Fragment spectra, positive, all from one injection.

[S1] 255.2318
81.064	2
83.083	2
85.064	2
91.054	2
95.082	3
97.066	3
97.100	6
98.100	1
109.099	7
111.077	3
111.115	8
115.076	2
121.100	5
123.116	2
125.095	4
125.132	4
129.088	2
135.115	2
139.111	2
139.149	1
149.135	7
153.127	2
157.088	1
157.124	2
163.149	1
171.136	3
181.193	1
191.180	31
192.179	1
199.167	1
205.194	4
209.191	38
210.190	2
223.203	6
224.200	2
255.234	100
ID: Composition C16H31O2+; not identified further. It comes off at 7.8 min.
Assigned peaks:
85.064 = C5H9O+ loss of C11H22O
91.054 = C7H7+ loss of C9H24O2
97.100 = C7H13+ loss of C9H18O2
115.076 = C6H11O2+ loss of C10H20
121.100 = C9H13+ loss of C7H18O2
123.116 = C9H15+ loss of C7H16O2
125.095 = C8H13O+ loss of C8H18O
125.132 = C9H17+ loss of C7H14O2
139.111 = C9H15O+ loss of C7H16O
153.127 = C10H17O+ loss of C6H14O
191.180 = C14H23+ loss of C2H8O2
205.194 = C15H25+ loss of CH6O2
209.191 = C14H25O+ loss of C2H6O
223.203 = C15H27O+ loss of CH4O
255.234 = C16H31O2+ precursor

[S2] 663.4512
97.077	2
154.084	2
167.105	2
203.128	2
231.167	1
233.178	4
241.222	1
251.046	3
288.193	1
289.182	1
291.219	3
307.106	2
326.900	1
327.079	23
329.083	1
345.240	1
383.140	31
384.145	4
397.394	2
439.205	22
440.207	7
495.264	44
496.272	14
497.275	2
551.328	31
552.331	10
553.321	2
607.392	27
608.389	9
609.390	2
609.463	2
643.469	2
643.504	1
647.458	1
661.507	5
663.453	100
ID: Formula C42H63O4P, ion [M+H]+. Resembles Tris(2,4-di-tert-butylphenyl)phosphate (CC(C)(C)c1cc(C(C)(C)C)ccc1OP(=O)(Oc1ccc(C(C)(C)C)cc1C(C)(C)C)Oc1ccc(C(C)(C)C)cc1C(C)(C)C) but not peak for peak; possibly an isomer. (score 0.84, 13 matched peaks). It comes off at 9.1 min.
Assigned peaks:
383.140 = C22H24O4P+
439.205 = C26H32O4P+
495.264 = C30H40O4P+ loss of C12H24
551.328 = C34H48O4P+ loss of C8H16
607.392 = C38H56O4P+ loss of C4H8
663.453 = C42H64O4P+ precursor

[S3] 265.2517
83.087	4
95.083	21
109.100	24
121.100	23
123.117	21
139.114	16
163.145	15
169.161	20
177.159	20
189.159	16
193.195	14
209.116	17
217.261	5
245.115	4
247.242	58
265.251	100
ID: Composition C18H33O+; not identified further. It comes off at 7.8 min.
Assigned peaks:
109.100 = C8H13+ loss of C10H20O
121.100 = C9H13+ loss of C9H20O
123.117 = C9H15+ loss of C9H18O
193.195 = C14H25+ loss of C4H8O
247.242 = C18H31+ loss of H2O
265.251 = C18H33O+ precursor

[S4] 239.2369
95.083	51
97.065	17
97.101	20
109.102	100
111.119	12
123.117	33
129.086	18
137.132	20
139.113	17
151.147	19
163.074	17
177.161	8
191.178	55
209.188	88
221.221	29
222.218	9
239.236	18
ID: Composition C16H31O+; not identified further. It comes off at 7.6 min.
Assigned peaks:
97.065 = C6H9O+ loss of C10H22
97.101 = C7H13+ loss of C9H18O
109.102 = C8H13+ loss of C8H18O
123.117 = C9H15+ loss of C7H16O
137.132 = C10H17+ loss of C6H14O
151.147 = C11H19+ loss of C5H12O
191.178 = C14H23+ loss of C2H8O
209.188 = C14H25O+ loss of C2H6
239.236 = C16H31O+ precursor

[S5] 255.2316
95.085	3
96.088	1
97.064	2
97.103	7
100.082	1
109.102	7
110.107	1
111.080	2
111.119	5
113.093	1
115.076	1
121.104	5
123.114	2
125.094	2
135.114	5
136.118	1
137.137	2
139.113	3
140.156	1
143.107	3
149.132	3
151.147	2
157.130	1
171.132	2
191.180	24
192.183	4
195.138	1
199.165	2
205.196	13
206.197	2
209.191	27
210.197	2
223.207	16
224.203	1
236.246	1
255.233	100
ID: Composition C16H31O2+; not identified further. It comes off at 7.9 min.
Assigned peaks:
95.085 = C7H11+ loss of C9H20O2
97.064 = C6H9O+ loss of C10H22O
109.102 = C8H13+ loss of C8H18O2
111.080 = C7H11O+ loss of C9H20O
115.076 = C6H11O2+ loss of C10H20
139.113 = C9H15O+ loss of C7H16O
143.107 = C8H15O2+ loss of C8H16
151.147 = C11H19+ loss of C5H12O2
191.180 = C14H23+ loss of C2H8O2
205.196 = C15H25+ loss of CH6O2
209.191 = C14H25O+ loss of C2H6O
223.207 = C15H27O+ loss of CH4O
255.233 = C16H31O2+ precursor

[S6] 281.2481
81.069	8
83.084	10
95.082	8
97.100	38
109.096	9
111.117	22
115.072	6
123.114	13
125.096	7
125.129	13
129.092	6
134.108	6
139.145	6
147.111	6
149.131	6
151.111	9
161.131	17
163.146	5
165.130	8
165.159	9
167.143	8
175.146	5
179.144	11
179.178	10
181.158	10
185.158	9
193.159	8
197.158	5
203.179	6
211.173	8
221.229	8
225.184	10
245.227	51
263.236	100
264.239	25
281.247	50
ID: Composition C18H33O2+; not identified further. It comes off at 7.5 min.
Assigned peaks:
81.069 = C6H9+
97.100 = C7H13+ loss of C11H20O2
111.117 = C8H15+ loss of C10H18O2
125.096 = C8H13O+ loss of C10H20O
149.131 = C11H17+ loss of C7H16O2
151.111 = C10H15O+ loss of C8H18O
167.143 = C11H19O+ loss of C7H14O
179.178 = C13H23+ loss of C5H10O2
181.158 = C12H21O+ loss of C6H12O
193.159 = C13H21O+ loss of C5H12O
203.179 = C15H23+ loss of C3H10O2
225.184 = C14H25O2+ loss of C4H8
245.227 = C18H29+ loss of 2 H2O
263.236 = C18H31O+ loss of H2O
281.247 = C18H33O2+ precursor

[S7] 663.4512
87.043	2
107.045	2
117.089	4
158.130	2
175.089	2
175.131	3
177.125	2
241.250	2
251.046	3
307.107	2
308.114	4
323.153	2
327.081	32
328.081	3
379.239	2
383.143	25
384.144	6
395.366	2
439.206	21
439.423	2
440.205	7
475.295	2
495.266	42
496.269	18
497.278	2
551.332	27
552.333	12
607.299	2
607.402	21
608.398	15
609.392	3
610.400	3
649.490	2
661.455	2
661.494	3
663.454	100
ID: [M+H]+ of C42H63O4P. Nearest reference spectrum Tris(2,4-di-tert-butylphenyl)phosphate, CC(C)(C)c1ccc(OP(=O)(Oc2ccc(C(C)(C)C)cc2C(C)(C)C)Oc2ccc(C(C)(C)C)cc2C(C)(C)C)c(C(C)(C)C)c1; the fit is partial, so an isomer is as likely. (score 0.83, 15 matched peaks). It comes off at 9.1 min.
Assigned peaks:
383.143 = C22H24O4P+
439.206 = C26H32O4P+
495.266 = C30H40O4P+ loss of C12H24
497.278 = C30H42O4P+ loss of C12H22
551.332 = C34H48O4P+ loss of C8H16
663.454 = C42H64O4P+ precursor

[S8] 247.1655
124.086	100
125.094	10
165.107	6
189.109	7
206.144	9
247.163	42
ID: Composition C12H19N6+; not identified further. It comes off at 8.2 min.
Assigned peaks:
124.086 = C6H10N3+ loss of C6H9N3

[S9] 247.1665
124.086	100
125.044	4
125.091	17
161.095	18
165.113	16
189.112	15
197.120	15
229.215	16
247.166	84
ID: Composition C12H19N6+; not identified further. It comes off at 8.1 min.
Assigned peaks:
124.086 = C6H10N3+ loss of C6H9N3
165.113 = C8H13N4+ loss of C4H6N2
189.112 = C10H13N4+ loss of C2H6N2
247.166 = C12H19N6+ precursor

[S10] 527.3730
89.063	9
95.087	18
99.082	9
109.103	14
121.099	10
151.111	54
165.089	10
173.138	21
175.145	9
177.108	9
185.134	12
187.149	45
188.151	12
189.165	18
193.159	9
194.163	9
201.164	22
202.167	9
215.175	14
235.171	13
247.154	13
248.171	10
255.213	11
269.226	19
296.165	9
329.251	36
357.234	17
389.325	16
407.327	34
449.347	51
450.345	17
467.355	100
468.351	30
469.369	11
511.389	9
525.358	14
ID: Composition C33H51O5+; not identified further. It comes off at 8.0 min.
Structure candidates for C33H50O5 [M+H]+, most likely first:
0.06 COC(=O)C12CCC3(C)C(=CCC4C5(C)CCC(=O)C(C)(C)C5CCC43C)C1CC(C)(C)C(OC(C)=O)C2
0.05 COC(=O)C12CCC(C)=C(C=CC34OC3(C)CCC3C(C)(C)C(OC(C)=O)CCC34C)C1CC(C)(C)CC2
0.89 something else
Assigned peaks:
151.111 = C10H15O+
187.149 = C14H19+
193.159 = C13H21O+
201.164 = C15H21+
247.154 = C12H23O5+
269.226 = C20H29+
389.325 = C22H45O5+ loss of C11H6
407.327 = C29H43O+ loss of C4H8O4
467.355 = C31H47O3+ loss of C2H4O2
469.369 = C31H49O3+ loss of C2H2O2

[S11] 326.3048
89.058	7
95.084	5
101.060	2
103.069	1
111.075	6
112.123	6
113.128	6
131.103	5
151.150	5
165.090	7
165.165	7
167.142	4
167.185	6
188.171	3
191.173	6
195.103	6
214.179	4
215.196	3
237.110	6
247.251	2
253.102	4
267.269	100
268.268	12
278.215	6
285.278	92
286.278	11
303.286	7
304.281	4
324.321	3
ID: Composition C20H40NO2+; not identified further. It comes off at 8.2 min.
Assigned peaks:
95.084 = C7H11+
167.142 = C11H19O+ loss of C9H21NO
214.179 = C12H24NO2+ loss of C8H16
267.269 = C18H35O+ loss of C2H5NO
285.278 = C18H37O2+ loss of C2H3N

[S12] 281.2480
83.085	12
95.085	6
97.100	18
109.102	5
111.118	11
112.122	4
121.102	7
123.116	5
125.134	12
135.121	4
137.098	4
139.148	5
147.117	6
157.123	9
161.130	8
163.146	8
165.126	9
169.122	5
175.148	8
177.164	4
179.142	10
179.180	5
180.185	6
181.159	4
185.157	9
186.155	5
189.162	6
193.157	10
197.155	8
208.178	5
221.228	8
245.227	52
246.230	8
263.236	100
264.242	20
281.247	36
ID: Composition C18H33O2+; not identified further. It comes off at 7.5 min.
Assigned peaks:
83.085 = C6H11+ loss of C12H22O2
95.085 = C7H11+ loss of C11H22O2
97.100 = C7H13+ loss of C11H20O2
109.102 = C8H13+ loss of C10H20O2
111.118 = C8H15+ loss of C10H18O2
121.102 = C9H13+ loss of C9H20O2
123.116 = C9H15+ loss of C9H18O2
139.148 = C10H19+ loss of C8H14O2
147.117 = C11H15+ loss of C7H18O2
157.123 = C9H17O2+ loss of C9H16
165.126 = C11H17O+ loss of C7H16O
169.122 = C10H17O2+ loss of C8H16
177.164 = C13H21+ loss of C5H12O2
179.142 = C12H19O+ loss of C6H14O
179.180 = C13H23+ loss of C5H10O2
181.159 = C12H21O+ loss of C6H12O
193.157 = C13H21O+ loss of C5H12O
221.228 = C16H29+ loss of C2H4O2
245.227 = C18H29+ loss of 2 H2O
263.236 = C18H31O+ loss of H2O
281.247 = C18H33O2+ precursor

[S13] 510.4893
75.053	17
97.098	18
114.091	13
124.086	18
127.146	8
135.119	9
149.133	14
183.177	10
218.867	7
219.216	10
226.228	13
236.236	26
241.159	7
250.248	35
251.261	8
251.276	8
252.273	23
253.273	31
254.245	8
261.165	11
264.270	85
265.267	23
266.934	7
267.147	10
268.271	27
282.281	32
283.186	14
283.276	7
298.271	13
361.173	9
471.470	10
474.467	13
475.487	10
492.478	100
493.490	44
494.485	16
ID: Cer 32:1;O2, C32H63NO3, [M+H]+; ceramide by its class-specific fragments. It comes off at 9.3 min.
Assigned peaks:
114.091 = C6H12NO+
149.133 = C11H17+
236.236 = C16H30N+
254.245 = C16H32NO+
264.270 = C18H34N+
474.467 = C32H60NO+ loss of 2 H2O
492.478 = C32H62NO2+ loss of H2O

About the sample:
Species: Homo sapiens
MS platform: maXis
Preparation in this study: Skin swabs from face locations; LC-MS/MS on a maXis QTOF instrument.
Sample: material: facial skin swab; time: day 14, 24 hours after use; treatment: Colgate facial cleanser
Project: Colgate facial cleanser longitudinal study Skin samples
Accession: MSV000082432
